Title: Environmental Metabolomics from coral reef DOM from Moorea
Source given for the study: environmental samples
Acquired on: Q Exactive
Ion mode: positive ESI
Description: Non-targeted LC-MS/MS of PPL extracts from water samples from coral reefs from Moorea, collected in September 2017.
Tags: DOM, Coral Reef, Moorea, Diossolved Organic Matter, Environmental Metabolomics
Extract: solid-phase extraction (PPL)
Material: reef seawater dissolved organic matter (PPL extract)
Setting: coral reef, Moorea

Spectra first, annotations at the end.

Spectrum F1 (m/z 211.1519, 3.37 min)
strong (>30%): 211.152 [C13H23S+ (precursor)]
medium (5-30%): 95.086 [C7H11+] 101.042 [C5H9S+] 121.101 [C9H13+] 129.073 [C7H13S+] 81.070 [C6H9+] 107.086 [C8H11+] 141.074 [C8H13S+] 115.058 [C6H11S+]
weak (<5%): 177.164 [C13H21+] 109.101 [C8H13+] 93.070 [C7H9+] 155.089 [C9H15S+] 135.117 [C10H15+]
Spectrum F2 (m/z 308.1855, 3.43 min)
strong (>30%): 308.186 [C17H26NO4+ (precursor)]
medium (5-30%): 290.175 [C17H24NO3+] 181.050 [C9H9O4+]
weak (<5%): 116.071 [C5H10NO2+] 291.134 290.140 262.181 [C16H24NO2+] 169.050 [C8H9O4+] 209.045 272.165 [C17H22NO2+] 152.071 [C8H10NO2+] 290.104 192.138 [C12H18NO+] 234.149 [C14H20NO2+]
Spectrum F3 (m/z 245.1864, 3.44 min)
strong (>30%): 86.097 [C5H12N+]
medium (5-30%): 227.120
weak (<5%): 187.112 209.117 121.065 [C8H9O+] 149.096 181.085 111.044

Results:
F1 (211.1519): The ion is C13H23S+. (p = 0.99)
F2 (308.1855): Best ion formula, uncertain: C17H26NO4+. (p = 0.75)
F3 (245.1864): Ion C12H25N2O3+, likely [M+H]+ of C12H24N2O3; structure open. Likely class: Carboxylic acids and derivatives. (p = 0.93).
Ranked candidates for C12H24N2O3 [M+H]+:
  Leucylleucine, CC(C)CC(N)C(=O)NC(CC(C)C)C(=O)O 0.28
  H-Leu-Ile-OH, CCC(C)C(NC(=O)C(N)CC(C)C)C(=O)O 0.04
  none of these 0.68
